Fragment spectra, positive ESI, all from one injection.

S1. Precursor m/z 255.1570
255.157 = 1.000 C14H23O4+ precursor
199.097 = 0.869 C10H15O4+ (loss of C4H8)
181.085 = 0.301 C10H13O3+ (loss of C4H10O)
237.148 = 0.177 C14H21O3+ (loss of H2O)
195.139 = 0.119 C12H19O2+ (loss of C2H4O2)
209.115 = 0.083
237.111 = 0.059
237.180 = 0.054
125.025 = 0.044
143.035 = 0.042 C6H7O4+
219.136 = 0.038 C14H19O2+ (loss of 2 H2O)
167.140 = 0.031
57.073 = 0.028
199.151 = 0.027
209.149 = 0.025
237.226 = 0.021
121.099 = 0.020
211.166 = 0.019
153.089 = 0.018
219.210 = 0.017
167.105 = 0.017
135.088 = 0.015
Best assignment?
C14H23O4+; most likely C14H22O4 as [M+H]+. No structure assigned. RT 1090 s.
Candidates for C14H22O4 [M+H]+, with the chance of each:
dibutyl hex-3-ynedioate, CCCCOC(=O)CC#CCC(=O)OCCCC: 0.06
dibutyl 2,3-dimethylidenebutanedioate, C=C(C(=C)C(=O)OCCCC)C(=O)OCCCC: 0.05
other: 0.89

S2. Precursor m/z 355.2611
355.263 = 1.000 C24H35O2+ precursor
309.255 = 0.596 C23H33+ (loss of CH2O2)
266.999 = 0.197
337.250 = 0.191 C24H33O+ (loss of H2O)
284.265 = 0.072
259.171 = 0.049 C17H23O2+ (loss of C7H12)
319.236 = 0.048
215.184 = 0.045
145.101 = 0.041 C11H13+
283.185 = 0.034
73.049 = 0.034
319.226 = 0.034
281.058 = 0.032
220.993 = 0.026
149.131 = 0.026
281.033 = 0.025
245.150 = 0.022
298.270 = 0.020
337.206 = 0.019
295.243 = 0.017
147.120 = 0.015
337.096 = 0.014
Identity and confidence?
The ion is C24H35O2+. Possibly formed in the source. RT 1142 s.

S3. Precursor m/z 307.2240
289.216 = 1.000 C19H29O2+ (loss of H2O)
271.204 = 0.287 C19H27O+ (loss of 2 H2O)
253.194 = 0.100 C19H25+ (loss of 3 H2O)
149.132 = 0.084 C11H17+
217.140 = 0.055
219.156 = 0.052
265.198 = 0.027
243.206 = 0.022
207.137 = 0.022
189.127 = 0.021
229.193 = 0.019
213.163 = 0.016
135.117 = 0.016
247.192 = 0.014
161.096 = 0.014
147.116 = 0.011
171.118 = 0.010
139.074 = 0.010
Annotation?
C19H31O3+; most likely C19H30O3 as [M+H]+. No structure assigned. RT 1033 s.

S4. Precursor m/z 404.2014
105.070 = 1.000 C8H9+
387.179 = 0.644 C22H27O6+ (loss of NH3)
121.065 = 0.469 C8H9O+
267.121 = 0.335 C14H19O5+
147.064 = 0.167 C6H11O4+
129.055 = 0.098 C6H9O3+
69.035 = 0.036
369.161 = 0.035
119.050 = 0.025
281.098 = 0.023
263.095 = 0.020
93.072 = 0.019
265.110 = 0.018
111.044 = 0.018
249.107 = 0.017
85.028 = 0.012
81.033 = 0.011
Identity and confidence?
C22H30NO6+; most likely C22H26O6 as [M+NH4]+. No structure assigned. RT 1132 s.
Candidates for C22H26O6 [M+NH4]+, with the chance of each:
Cc1ccc(C2OC3COC(c4ccc(C)cc4)OC3C(C(O)CO)O2)cc1: 0.47
Cc1cccc(C2OC3COC(c4cccc(C)c4)OC3C(C(O)CO)O2)c1: 0.06
Cc1ccccc1C1OC2COC(c3ccccc3C)OC2C(C(O)CO)O1: 0.05
Cc1ccc(C2OCC(C3OC(c4ccc(C)cc4)OC3C(O)CO)O2)cc1: 0.04
other: 0.38

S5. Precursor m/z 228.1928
228.196 = 1.000 C13H26NO2+ precursor
175.148 = 0.610 C13H19+ (loss of 2 H2O + NH3)
193.159 = 0.503 C13H21O+ (loss of H2O + NH3)
211.169 = 0.366 C13H23O2+ (loss of NH3)
95.086 = 0.085 C7H11+
109.102 = 0.076 C8H13+
133.101 = 0.071 C10H13+ (loss of C3H13NO2)
151.148 = 0.066 C11H19+ (loss of C2H7NO2)
147.117 = 0.047 C11H15+ (loss of C2H11NO2)
83.087 = 0.037
97.101 = 0.035 C7H13+
137.096 = 0.035
149.132 = 0.033 C11H17+ (loss of C2H9NO2)
119.086 = 0.032 C9H11+
135.117 = 0.026 C10H15+ (loss of C3H11NO2)
151.112 = 0.023
81.071 = 0.022
210.187 = 0.022
111.083 = 0.022
69.071 = 0.016
155.106 = 0.016
121.101 = 0.014
Identity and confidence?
The ion is C13H26NO2+. RT 1049 s.

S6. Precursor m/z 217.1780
111.117 = 1.000 C8H15+
199.168 = 0.242 C12H23O2+ (loss of H2O)
69.070 = 0.238 C5H9+
173.083 = 0.187
129.125 = 0.185
208.106 = 0.113
129.073 = 0.086
147.077 = 0.078
155.069 = 0.067
157.098 = 0.061
89.059 = 0.058
187.094 = 0.055
71.053 = 0.052
71.087 = 0.036
83.083 = 0.025
57.071 = 0.020
143.083 = 0.019
55.061 = 0.016
73.066 = 0.014
157.998 = 0.014
117.065 = 0.012
Which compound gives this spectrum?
C12H25O3+; most likely C12H24O3 as [M+H]+. No structure assigned. RT 1145 s.
Candidates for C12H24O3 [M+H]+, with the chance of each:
CC(C)C(=O)OCC(C)(C)C(O)C(C)C: 0.20
3-hydroxy-2,4,4-trimethylpentyl 2-methylpropanoate, CC(C)C(=O)OCC(C)C(O)C(C)(C)C: 0.03
Propanoic acid, 2-methyl-, 2-ethyl-3-hydroxyhexyl ester, CCCC(O)C(CC)COC(=O)C(C)C: 0.03
other: 0.74

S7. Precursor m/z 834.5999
355.263 = 1.000 C24H35O2+
373.274 = 0.887 C24H37O3+
426.320 = 0.134 C24H44NO5+
391.280 = 0.054
337.249 = 0.041
319.240 = 0.018
817.596 = 0.013
Which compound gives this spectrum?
The ion is C48H84NO10+. RT 1063 s.

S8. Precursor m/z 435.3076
353.247 = 1.000 C24H33O2+ (loss of C2H10O3)
371.258 = 0.590 C24H35O3+ (loss of C2H8O2)
335.236 = 0.244 C24H31O+
389.269 = 0.180 C24H37O4+ (loss of C2H6O)
271.168 = 0.151
317.225 = 0.087 C24H29+
253.151 = 0.045
245.158 = 0.040
227.135 = 0.032
245.145 = 0.030
297.178 = 0.025
311.194 = 0.024
372.254 = 0.022
417.237 = 0.020
211.142 = 0.018
425.191 = 0.016
235.159 = 0.015
199.147 = 0.015
243.127 = 0.014
229.161 = 0.014
245.181 = 0.012
354.265 = 0.012
Best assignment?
C26H43O5+; most likely C26H42O5 as [M+H]+. No structure assigned. RT 1027 s.
Candidates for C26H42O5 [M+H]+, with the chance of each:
CCOC(=O)CCC(C)C1CCC2C3C(O)CC4CC(O)CCC4(C)C3CC(=O)C12C (in silico): 0.19
other: 0.81

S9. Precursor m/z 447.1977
133.065 = 1.000 C9H9O+
279.121 = 0.195 C15H19O5+
297.132 = 0.152 C15H21O6+
343.018 = 0.118
431.100 = 0.069
341.020 = 0.065
129.055 = 0.038
151.077 = 0.038
342.016 = 0.033
411.203 = 0.027
343.004 = 0.025
343.037 = 0.020
149.054 = 0.016
107.087 = 0.014
Which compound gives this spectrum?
The ion is C24H31O8+. RT 1105 s.

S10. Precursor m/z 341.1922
267.122 = 1.000 C14H19O5+ (loss of C4H10O)
323.184 = 0.275 C18H27O5+ (loss of H2O)
285.132 = 0.194 C14H21O6+ (loss of C4H8)
149.059 = 0.099 C9H9O2+
163.111 = 0.048 C11H15O+
316.320 = 0.039
323.255 = 0.036
305.241 = 0.029
341.191 = 0.025 C18H29O6+ precursor
107.048 = 0.020
119.072 = 0.017
101.058 = 0.013
242.207 = 0.012
323.028 = 0.012
226.071 = 0.010
Identity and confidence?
C18H29O6+; most likely C18H28O6 as [M+H]+. No structure assigned. RT 1137 s.
Candidates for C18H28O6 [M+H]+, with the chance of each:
CC(C)(C)c1cc(CCC(=O)OCC(CO)(CO)CO)ccc1O (in silico): 0.21
other: 0.79

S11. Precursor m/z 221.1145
161.096 = 1.000 C11H13O+ (loss of C2H4O2)
221.118 = 0.309 C13H17O3+ precursor
203.107 = 0.170 C13H15O2+ (loss of H2O)
175.119 = 0.041
193.161 = 0.026
203.159 = 0.011
165.093 = 0.010
179.103 = 0.010
What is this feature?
The ion is C13H17O3+. RT 1105 s.

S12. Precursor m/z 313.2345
295.227 = 1.000 C18H31O3+ (loss of H2O)
277.216 = 0.481 C18H29O2+ (loss of 2 H2O)
313.238 = 0.185 C18H33O4+ precursor
171.101 = 0.097
169.122 = 0.062 C10H17O2+
141.127 = 0.056
259.203 = 0.051
231.209 = 0.023 C17H27+ (loss of CH6O4)
125.096 = 0.018
241.195 = 0.017 C18H25+ (loss of H8O4)
161.131 = 0.015 C12H17+
179.144 = 0.014 C12H19O+
135.118 = 0.013 C10H15+
163.111 = 0.013 C11H15O+
249.220 = 0.013 C17H29O+ (loss of CH2O2 + H2O)
181.121 = 0.013 C11H17O2+
153.126 = 0.011
149.133 = 0.010 C11H17+
99.081 = 0.010
195.136 = 0.010
What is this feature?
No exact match. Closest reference: FA 18:3;O ([M+H]+ 295.2268), shifted by +18.0106 (+H2O). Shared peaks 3, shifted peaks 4. Ion formula C18H33O4+. Probably water added: a hydrated form, or a less dehydrated ion of the same compound; the site is not known. The formula is firmer than the structure. RT 1052 s.

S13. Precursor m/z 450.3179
414.299 = 1.000 C26H40NO3+ (loss of 2 H2O)
339.268 = 0.159 C24H35O+
432.307 = 0.123 C26H42NO4+ (loss of H2O)
321.256 = 0.071
324.251 = 0.036
201.167 = 0.030
215.174 = 0.027
175.146 = 0.021
306.250 = 0.016
238.158 = 0.015
450.319 = 0.013 C26H44NO5+ precursor
304.191 = 0.013
266.171 = 0.013
292.187 = 0.013
236.066 = 0.012
396.281 = 0.012
189.162 = 0.011
158.082 = 0.011 C7H12NO3+
185.132 = 0.010
Best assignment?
Putatively Glycoursodeoxycholic acid (C26H43NO5, [M+H]+): CC(CCC(=O)NCC(=O)O)C1CCC2C3C(O)CC4CC(O)CCC4(C)C3CCC12C Could also be glycodeoxycholic acid (CC(CCC(=O)NCC(=O)O)C1CCC2C3CCC4CC(O)CCC4(C)C3CC(O)C12C). RT 1080 s.

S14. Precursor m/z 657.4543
211.131 = 1.000 C12H19O3+
293.211 = 0.614 C18H29O3+
193.120 = 0.217
311.221 = 0.204 C18H31O4+
275.201 = 0.081 C18H27O2+
175.109 = 0.043
171.098 = 0.035
163.113 = 0.033
195.138 = 0.029
223.134 = 0.024
153.090 = 0.017
165.127 = 0.014
147.114 = 0.013
125.095 = 0.012
257.193 = 0.012
249.217 = 0.012
81.035 = 0.012
229.198 = 0.011
Annotation?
The ion is C36H65O10+. RT 1047 s.

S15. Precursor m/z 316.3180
316.319 = 1.000 C19H42NO2+ precursor
106.086 = 0.036
298.310 = 0.020 C19H40NO+ (loss of H2O)
88.077 = 0.011
What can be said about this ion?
The ion is C19H42NO2+. RT 1136 s.

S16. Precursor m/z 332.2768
279.231 = 1.000 C18H31O2+ (loss of 2 H2O + NH3)
297.243 = 0.141 C18H33O3+ (loss of H2O + NH3)
261.219 = 0.100
243.212 = 0.057 C18H27+ (loss of H11NO4)
113.096 = 0.044 C7H13O+
147.116 = 0.041 C11H15+
169.123 = 0.035
163.147 = 0.026
137.133 = 0.025
161.134 = 0.025
149.131 = 0.024
133.101 = 0.024
181.160 = 0.023
122.081 = 0.023
163.116 = 0.022
99.080 = 0.022
223.168 = 0.021
165.123 = 0.018
139.110 = 0.018
315.245 = 0.018
151.146 = 0.017
209.152 = 0.016
Which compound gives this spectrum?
C18H38NO4+; most likely C18H34O4 as [M+NH4]+. No structure assigned. RT 1149 s.

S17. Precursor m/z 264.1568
166.085 = 1.000 C9H12NO2+ from *NC(Cc1ccccc1)C(=O)O
120.082 = 0.319
99.079 = 0.039 C6H11O+ from *C(=O)CCCCC
218.148 = 0.035
246.150 = 0.035
145.989 = 0.023
218.136 = 0.014
71.088 = 0.012
What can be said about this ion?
[M+H]+, C15H21NO3, CCCCCC(=O)NC(Cc1ccccc1)C(=O)O, Phe-C6:0 [level 2]. RT 1039 s.

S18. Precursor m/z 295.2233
277.215 = 1.000 C18H29O2+ (loss of H2O)
295.225 = 0.694 C18H31O3+ precursor
277.181 = 0.328
259.202 = 0.230
179.138 = 0.076
151.111 = 0.074 C10H15O+
157.085 = 0.073 C8H13O3+
203.181 = 0.070
259.169 = 0.067
193.157 = 0.063
249.171 = 0.054
193.127 = 0.052
175.151 = 0.050
241.204 = 0.047
278.137 = 0.044
166.093 = 0.044
231.169 = 0.043
231.214 = 0.040
232.134 = 0.035
147.118 = 0.034
165.128 = 0.034
99.085 = 0.034
Annotation?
C18H31O3+; most likely C18H30O3 as [M+H]+. No structure assigned. RT 1084 s.

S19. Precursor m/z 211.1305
211.133 = 1.000 C12H19O3+ precursor
193.122 = 0.943 C12H17O2+ (loss of H2O)
175.111 = 0.160 C12H15O+ (loss of 2 H2O)
157.101 = 0.079 C12H13+ (loss of 3 H2O)
81.034 = 0.075 C5H5O+
147.117 = 0.060 C11H15+ (loss of CH2O2 + H2O)
111.081 = 0.040 C7H11O+
95.050 = 0.030
149.097 = 0.029
131.086 = 0.028
83.087 = 0.027
133.100 = 0.026
129.068 = 0.025
119.087 = 0.020
165.127 = 0.016
121.101 = 0.013
91.056 = 0.012
105.070 = 0.010
147.081 = 0.010
Which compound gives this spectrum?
The ion is C12H19O3+. RT 1045 s.

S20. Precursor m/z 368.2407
322.237 = 1.000 C19H32NO3+ (loss of CH2O2)
270.276 = 0.166
350.226 = 0.151
350.156 = 0.128
368.235 = 0.121
323.179 = 0.082
304.217 = 0.064
280.098 = 0.062
86.096 = 0.061 C5H12N+
350.135 = 0.061
295.204 = 0.057
327.180 = 0.056
350.267 = 0.056
351.192 = 0.049
332.137 = 0.048
306.078 = 0.044
332.171 = 0.035
248.166 = 0.034
298.077 = 0.033
331.150 = 0.033
185.020 = 0.032
305.209 = 0.031
Which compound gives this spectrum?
The ion is C20H34NO5+. RT 1117 s.

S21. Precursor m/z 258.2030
132.101 = 1.000 C6H14NO2+
86.098 = 0.282
212.201 = 0.275 C13H26NO+ (loss of CH2O2)
240.195 = 0.110 C14H26NO2+ (loss of H2O)
127.109 = 0.094
57.074 = 0.037
214.058 = 0.024
212.151 = 0.013
161.134 = 0.011
67.055 = 0.011
109.102 = 0.010
240.227 = 0.010
What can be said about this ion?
C14H28NO3+; most likely C14H27NO3 as [M+H]+. No structure assigned. RT 1127 s.
Candidates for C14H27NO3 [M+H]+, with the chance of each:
Leu-C8:0, CCCCCCCC(=O)NC(CC(C)C)C(=O)O: 0.14
3-methyl-2-(octanoylamino)pentanoic acid, CCCCCCCC(=O)NC(C(=O)O)C(C)CC (in silico): 0.06
other: 0.80

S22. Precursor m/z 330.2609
277.215 = 1.000 C18H29O2+ (loss of 2 H2O + NH3)
295.223 = 0.139
259.206 = 0.115 C18H27O+ (loss of H9NO3)
241.193 = 0.078 C18H25+ (loss of H11NO4)
191.141 = 0.070
173.133 = 0.060 C13H17+
171.110 = 0.059
207.174 = 0.050
237.192 = 0.049
135.117 = 0.046 C10H15+
294.218 = 0.046
209.150 = 0.044
121.101 = 0.040
189.160 = 0.037
149.128 = 0.036
133.098 = 0.034
213.173 = 0.029
221.154 = 0.024
151.110 = 0.021
163.107 = 0.020
159.120 = 0.020
276.331 = 0.020
Identity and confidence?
The ion is C18H36NO4+. RT 1114 s.

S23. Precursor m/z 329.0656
283.058 = 1.000 C16H11O5+ (loss of CH2O2)
311.056 = 0.250 C17H11O6+ (loss of H2O)
293.211 = 0.203
311.222 = 0.101
275.199 = 0.076
296.034 = 0.063
211.131 = 0.046
329.068 = 0.040 C17H13O7+ precursor
197.058 = 0.026
255.063 = 0.026
157.122 = 0.025
155.106 = 0.020
193.120 = 0.018
271.262 = 0.017
247.203 = 0.014
139.112 = 0.014
257.188 = 0.013
177.125 = 0.012
253.049 = 0.011
163.111 = 0.010
What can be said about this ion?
C17H13O7+; most likely C17H12O7 as [M+H]+. No structure assigned. RT 1057 s.

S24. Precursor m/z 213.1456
195.138 = 1.000 C12H19O2+ (loss of H2O)
149.132 = 0.560 C11H17+ (loss of CH2O2 + H2O)
159.117 = 0.223 C12H15+ (loss of 3 H2O)
177.129 = 0.192
135.117 = 0.135 C10H15+ (loss of C2H6O3)
81.071 = 0.101
133.101 = 0.081 C10H13+ (loss of C2H8O3)
121.101 = 0.056 C9H13+ (loss of C3H8O3)
131.086 = 0.051 C10H11+ (loss of C2H10O3)
67.056 = 0.051
93.070 = 0.049 C7H9+
107.086 = 0.036
167.146 = 0.031
83.085 = 0.030
147.120 = 0.029
97.064 = 0.028
111.080 = 0.026
95.088 = 0.024
69.073 = 0.022
99.080 = 0.022
135.077 = 0.020
151.112 = 0.019
Which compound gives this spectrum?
C12H21O3+; most likely C12H20O3 as [M+H]+. No structure assigned. RT 1058 s.
Candidates, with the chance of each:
Dodecanedioic acid, O=C(O)CCCCCCCCCCC(=O)O as [M+H-H2O]+: 0.17
oxacyclotridecane-2,9-dione, O=C1CCCCCCC(=O)OCCCC1 as [M+H]+: 0.05
other: 0.78

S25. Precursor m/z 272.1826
255.159 = 1.000 C14H23O4+ (loss of NH3)
195.137 = 0.444 C12H19O2+ (loss of C2H7NO2)
254.248 = 0.282
193.158 = 0.019
237.143 = 0.017
151.151 = 0.012
167.144 = 0.011
What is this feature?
C14H26NO4+; most likely C14H22O4 as [M+NH4]+. No structure assigned. RT 1055 s.

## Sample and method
Organism: Aspergillus sydowii
Mass spectrometer: TripleTOF 5600
Study design: Aspergillus sydowii was grown at optimal (1 M) and saturated (5.13 M) NaCl to study the metabolome under hypersaline stress. Culture supernatants were compared with their matching salt media controls without the fungus.
This injection: strain: EXF-12860; treatment: 5.13 M NaCl; time: 4 days; material: culture supernatant; method: TripleTOF 5600+ positive, Phenyl-Hexyl nanoLC
Dataset: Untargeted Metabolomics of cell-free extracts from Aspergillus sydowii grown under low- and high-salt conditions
Keywords: untargeted metabolomics, exometabolome, aspergillus
